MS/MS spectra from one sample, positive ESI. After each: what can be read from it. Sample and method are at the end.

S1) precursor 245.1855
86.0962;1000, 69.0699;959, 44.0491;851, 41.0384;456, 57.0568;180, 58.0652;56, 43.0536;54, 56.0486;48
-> C12H25N2O3+; most likely C12H24N2O3 as [M+H]+. No structure assigned. Estimated probability 0.99. Retention time: 2.0 min.
Annotated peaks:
41.0384: C3H5+
43.0536: C3H7+
44.0491: C2H6N+
56.0486: C3H6N+
58.0652: C3H8N+
69.0699: C5H9+
86.0962: C5H12N+

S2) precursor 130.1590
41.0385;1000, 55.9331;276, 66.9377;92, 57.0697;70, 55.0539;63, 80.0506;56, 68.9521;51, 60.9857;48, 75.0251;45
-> The ion is C8H20N+. Likely class: Organonitrogen compounds. Estimated probability 0.98. Retention time: 2.0 min.
Annotated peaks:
41.0385: C3H5+ (loss of C5H15N)
55.0539: C4H7+ (loss of C4H13N)
57.0697: C4H9+ (loss of C4H11N)

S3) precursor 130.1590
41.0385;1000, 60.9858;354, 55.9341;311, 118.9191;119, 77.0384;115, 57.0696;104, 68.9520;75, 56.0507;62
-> The ion is C8H20N+. Likely class: Organonitrogen compounds. Estimated probability 0.98. Retention time: 2.1 min.
Annotated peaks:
41.0385: C3H5+ (loss of C5H15N)
57.0696: C4H9+ (loss of C4H11N)

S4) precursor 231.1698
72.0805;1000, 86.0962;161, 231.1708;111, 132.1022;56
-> C11H23N2O3+; most likely C11H22N2O3 as [M+H]+. No structure assigned. Likely class: Carboxylic acids and derivatives. Estimated probability 0.99. Retention time: 2.1 min.
Candidates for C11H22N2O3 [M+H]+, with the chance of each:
Valylleucine, CC(C)CC(NC(=O)C(N)C(C)C)C(=O)O: 0.08
ValylIsoleucine, CCC(C)C(NC(=O)C(N)C(C)C)C(=O)O: 0.05
none of these: 0.87
Annotated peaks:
72.0805: C4H10N+
86.0962: C5H12N+
132.1022: C6H14NO2+ (loss of C5H9NO)
231.1708: C11H23N2O3+ (precursor)

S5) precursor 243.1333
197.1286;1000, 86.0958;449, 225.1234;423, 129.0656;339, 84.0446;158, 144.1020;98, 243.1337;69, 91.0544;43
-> C11H19N2O4+; most likely C11H18N2O4 as [M+H]+. No structure assigned. Likely class: Carboxylic acids and derivatives. Estimated probability 0.83. Retention time: 2.1 min.
Candidates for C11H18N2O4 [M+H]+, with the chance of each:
3-(5-butan-2-yl-3,6-dioxopiperazin-2-yl)propanoic acid, CCC(C)C1NC(=O)C(CCC(=O)O)NC1=O: 0.07
PyroglutamylIsoleucine, CCC(C)C(NC(=O)C1CCC(=O)N1)C(=O)O: 0.06
Pyroglutamylleucine, CC(C)CC(NC(=O)C1CCC(=O)N1)C(=O)O: 0.05
none of these: 0.82
Annotated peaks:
84.0446: C4H6NO+
86.0958: C5H12N+
91.0544: C7H7+
129.0656: C5H9N2O2+
144.1020: C7H14NO2+ (loss of C4H5NO2)
197.1286: C10H17N2O2+ (loss of CH2O2)
225.1234: C11H17N2O3+ (loss of H2O)
243.1337: C11H19N2O4+ (precursor)

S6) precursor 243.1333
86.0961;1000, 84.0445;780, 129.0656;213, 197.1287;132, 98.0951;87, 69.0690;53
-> C11H19N2O4+; most likely C11H18N2O4 as [M+H]+. No structure assigned. Likely class: Carboxylic acids and derivatives. Estimated probability 0.81. Retention time: 2.1 min.
Candidates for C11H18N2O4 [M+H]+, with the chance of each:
3-(5-butan-2-yl-3,6-dioxopiperazin-2-yl)propanoic acid, CCC(C)C1NC(=O)C(CCC(=O)O)NC1=O: 0.07
PyroglutamylIsoleucine, CCC(C)C(NC(=O)C1CCC(=O)N1)C(=O)O: 0.06
Pyroglutamylleucine, CC(C)CC(NC(=O)C1CCC(=O)N1)C(=O)O: 0.05
none of these: 0.82
Annotated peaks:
69.0690: C5H9+
84.0445: C4H6NO+
86.0961: C5H12N+
129.0656: C5H9N2O2+
197.1287: C10H17N2O2+ (loss of CH2O2)

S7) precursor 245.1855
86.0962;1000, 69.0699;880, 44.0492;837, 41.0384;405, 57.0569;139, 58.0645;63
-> C12H25N2O3+; most likely C12H24N2O3 as [M+H]+. No structure assigned. Likely class: Carboxylic acids and derivatives. Estimated probability 0.99. Retention time: 2.1 min.
Annotated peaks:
41.0384: C3H5+
44.0492: C2H6N+
58.0645: C3H8N+
69.0699: C5H9+
86.0962: C5H12N+

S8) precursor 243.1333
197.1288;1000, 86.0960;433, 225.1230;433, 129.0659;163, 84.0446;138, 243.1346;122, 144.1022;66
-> C11H19N2O4+; most likely C11H18N2O4 as [M+H]+. No structure assigned. Likely class: Carboxylic acids and derivatives. Estimated probability 0.83. Retention time: 2.1 min.
Candidates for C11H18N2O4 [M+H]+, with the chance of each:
3-(5-butan-2-yl-3,6-dioxopiperazin-2-yl)propanoic acid, CCC(C)C1NC(=O)C(CCC(=O)O)NC1=O: 0.07
PyroglutamylIsoleucine, CCC(C)C(NC(=O)C1CCC(=O)N1)C(=O)O: 0.06
Pyroglutamylleucine, CC(C)CC(NC(=O)C1CCC(=O)N1)C(=O)O: 0.05
none of these: 0.82
Annotated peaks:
84.0446: C4H6NO+
86.0960: C5H12N+
129.0659: C5H9N2O2+
144.1022: C7H14NO2+ (loss of C4H5NO2)
197.1288: C10H17N2O2+ (loss of CH2O2)
225.1230: C11H17N2O3+ (loss of H2O)
243.1346: C11H19N2O4+ (precursor)

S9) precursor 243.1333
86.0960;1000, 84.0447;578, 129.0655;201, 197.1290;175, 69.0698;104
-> C11H19N2O4+; most likely C11H18N2O4 as [M+H]+. No structure assigned. Likely class: Carboxylic acids and derivatives. Estimated probability 0.82. Retention time: 2.1 min.
Candidates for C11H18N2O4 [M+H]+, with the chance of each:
3-(5-butan-2-yl-3,6-dioxopiperazin-2-yl)propanoic acid, CCC(C)C1NC(=O)C(CCC(=O)O)NC1=O: 0.07
PyroglutamylIsoleucine, CCC(C)C(NC(=O)C1CCC(=O)N1)C(=O)O: 0.06
Pyroglutamylleucine, CC(C)CC(NC(=O)C1CCC(=O)N1)C(=O)O: 0.05
none of these: 0.82
Annotated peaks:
69.0698: C5H9+
84.0447: C4H6NO+
86.0960: C5H12N+
129.0655: C5H9N2O2+
197.1290: C10H17N2O2+ (loss of CH2O2)

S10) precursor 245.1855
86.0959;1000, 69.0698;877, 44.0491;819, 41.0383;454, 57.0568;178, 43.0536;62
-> C12H25N2O3+; most likely C12H24N2O3 as [M+H]+. No structure assigned. Likely class: Carboxylic acids and derivatives. Estimated probability 0.99. Retention time: 2.1 min.
Annotated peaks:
41.0383: C3H5+
43.0536: C3H7+
44.0491: C2H6N+
69.0698: C5H9+
86.0959: C5H12N+

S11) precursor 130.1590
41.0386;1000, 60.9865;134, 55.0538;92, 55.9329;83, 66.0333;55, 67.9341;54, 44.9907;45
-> The ion is C8H20N+. Likely class: Organonitrogen compounds. Estimated probability 0.98. Retention time: 2.1 min.
Annotated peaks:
41.0386: C3H5+ (loss of C5H15N)
55.0538: C4H7+ (loss of C4H13N)

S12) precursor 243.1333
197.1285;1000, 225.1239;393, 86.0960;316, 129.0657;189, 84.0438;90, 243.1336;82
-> C11H19N2O4+; most likely C11H18N2O4 as [M+H]+. No structure assigned. Likely class: Carboxylic acids and derivatives. Estimated probability 0.83. Retention time: 2.1 min.
Candidates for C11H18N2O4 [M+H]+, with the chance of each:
3-(5-butan-2-yl-3,6-dioxopiperazin-2-yl)propanoic acid, CCC(C)C1NC(=O)C(CCC(=O)O)NC1=O: 0.07
PyroglutamylIsoleucine, CCC(C)C(NC(=O)C1CCC(=O)N1)C(=O)O: 0.06
Pyroglutamylleucine, CC(C)CC(NC(=O)C1CCC(=O)N1)C(=O)O: 0.05
none of these: 0.82
Annotated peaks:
84.0438: C4H6NO+
86.0960: C5H12N+
129.0657: C5H9N2O2+
197.1285: C10H17N2O2+ (loss of CH2O2)
225.1239: C11H17N2O3+ (loss of H2O)
243.1336: C11H19N2O4+ (precursor)

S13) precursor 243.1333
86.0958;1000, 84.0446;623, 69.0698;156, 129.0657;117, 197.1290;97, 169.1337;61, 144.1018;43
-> The ion is C11H19N2O4+. Likely class: Carboxylic acids and derivatives. Estimated probability 1.00. Retention time: 2.1 min.
Annotated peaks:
69.0698: C5H9+
84.0446: C4H6NO+
86.0958: C5H12N+
129.0657: C5H9N2O2+
144.1018: C7H14NO2+ (loss of C4H5NO2)
169.1337: C9H17N2O+ (loss of C2H2O3)
197.1290: C10H17N2O2+ (loss of CH2O2)

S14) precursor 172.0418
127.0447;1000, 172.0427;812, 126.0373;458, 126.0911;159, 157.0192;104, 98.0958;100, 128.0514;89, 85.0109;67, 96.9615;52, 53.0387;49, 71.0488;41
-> C7H10NO2S+; most likely C7H9NO2S as [M+H]+. No structure assigned. Likely class: Azoles. Estimated probability 0.94. Retention time: 2.1 min.
Annotated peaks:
53.0387: C4H5+
71.0488: C4H7O+
85.0109: C4H5S+ (loss of C3H5NO2)
126.0373: C6H8NS+ (loss of CH2O2)
157.0192: C6H7NO2S+•
172.0427: C7H10NO2S+ (precursor)

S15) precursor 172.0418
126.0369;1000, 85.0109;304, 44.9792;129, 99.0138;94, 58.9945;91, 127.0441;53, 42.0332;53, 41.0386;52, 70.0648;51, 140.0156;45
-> C7H10NO2S+; most likely C7H9NO2S as [M+H]+. No structure assigned. Estimated probability 0.84. Retention time: 2.1 min.
Candidates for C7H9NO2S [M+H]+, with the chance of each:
NC(Cc1cccs1)C(=O)O: 0.20
2-(2,5-Dimethyl-1,3-thiazol-4-yl)acetic acid, Cc1nc(CC(=O)O)c(C)s1: 0.10
none of these: 0.70
Annotated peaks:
41.0386: C3H5+
42.0332: C2H4N+
44.9792: CHS+
58.9945: C2H3S+
70.0648: C4H8N+
85.0109: C4H5S+ (loss of C3H5NO2)
126.0369: C6H8NS+ (loss of CH2O2)
140.0156: C6H6NOS+ (loss of CH4O)

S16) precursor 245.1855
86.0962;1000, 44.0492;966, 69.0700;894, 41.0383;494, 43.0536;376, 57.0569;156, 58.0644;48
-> C12H25N2O3+; most likely C12H24N2O3 as [M+H]+. No structure assigned. Likely class: Carboxylic acids and derivatives. Estimated probability 0.99. Retention time: 2.1 min.
Annotated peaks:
41.0383: C3H5+
43.0536: C3H7+
44.0492: C2H6N+
58.0644: C3H8N+
69.0700: C5H9+
86.0962: C5H12N+

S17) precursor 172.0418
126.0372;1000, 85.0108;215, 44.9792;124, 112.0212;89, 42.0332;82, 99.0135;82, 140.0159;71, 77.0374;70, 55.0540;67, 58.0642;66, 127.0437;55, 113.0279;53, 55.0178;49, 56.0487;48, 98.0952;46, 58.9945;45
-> C7H10NO2S+; most likely C7H9NO2S as [M+H]+. No structure assigned. Estimated probability 0.82. Retention time: 2.2 min.
Candidates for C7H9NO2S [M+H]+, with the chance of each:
NC(Cc1cccs1)C(=O)O: 0.20
2-(2,5-Dimethyl-1,3-thiazol-4-yl)acetic acid, Cc1nc(CC(=O)O)c(C)s1: 0.10
none of these: 0.70
Annotated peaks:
42.0332: C2H4N+
44.9792: CHS+
55.0178: C3H3O+
55.0540: C4H7+
56.0487: C3H6N+
58.0642: C3H8N+
58.9945: C2H3S+
77.0374: C6H5+ (loss of CH5NO2S)
85.0108: C4H5S+ (loss of C3H5NO2)
112.0212: C5H6NS+ (loss of C2H4O2)
126.0372: C6H8NS+ (loss of CH2O2)
140.0159: C6H6NOS+ (loss of CH4O)

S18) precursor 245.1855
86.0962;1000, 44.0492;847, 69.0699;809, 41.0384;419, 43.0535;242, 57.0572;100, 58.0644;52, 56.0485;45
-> C12H25N2O3+; most likely C12H24N2O3 as [M+H]+. No structure assigned. Likely class: Carboxylic acids and derivatives. Estimated probability 0.99. Retention time: 2.2 min.
Annotated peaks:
41.0384: C3H5+
43.0535: C3H7+
44.0492: C2H6N+
56.0485: C3H6N+
58.0644: C3H8N+
69.0699: C5H9+
86.0962: C5H12N+

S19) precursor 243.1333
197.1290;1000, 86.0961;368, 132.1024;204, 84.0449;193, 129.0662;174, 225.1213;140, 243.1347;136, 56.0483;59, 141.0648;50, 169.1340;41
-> C11H19N2O4+; most likely C11H18N2O4 as [M+H]+. No structure assigned. Likely class: Carboxylic acids and derivatives. Estimated probability 0.83. Retention time: 2.2 min.
Candidates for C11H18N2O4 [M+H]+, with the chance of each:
3-(5-butan-2-yl-3,6-dioxopiperazin-2-yl)propanoic acid, CCC(C)C1NC(=O)C(CCC(=O)O)NC1=O: 0.07
PyroglutamylIsoleucine, CCC(C)C(NC(=O)C1CCC(=O)N1)C(=O)O: 0.06
Pyroglutamylleucine, CC(C)CC(NC(=O)C1CCC(=O)N1)C(=O)O: 0.05
none of these: 0.82
Annotated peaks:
56.0483: C3H6N+
84.0449: C4H6NO+
86.0961: C5H12N+
129.0662: C5H9N2O2+
132.1024: C6H14NO2+
141.0648: C6H9N2O2+
169.1340: C9H17N2O+ (loss of C2H2O3)
197.1290: C10H17N2O2+ (loss of CH2O2)
243.1347: C11H19N2O4+ (precursor)

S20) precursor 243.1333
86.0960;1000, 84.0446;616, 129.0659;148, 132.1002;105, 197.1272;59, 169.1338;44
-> The ion is C11H19N2O4+. Likely class: Carboxylic acids and derivatives. Estimated probability 1.00. Retention time: 2.2 min.
Annotated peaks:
84.0446: C4H6NO+
86.0960: C5H12N+
129.0659: C5H9N2O2+
169.1338: C9H17N2O+ (loss of C2H2O3)
197.1272: C10H17N2O2+ (loss of CH2O2)

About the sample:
Instrument: 6540 Q-TOF LC/MS
Sample: run type: blank
Title: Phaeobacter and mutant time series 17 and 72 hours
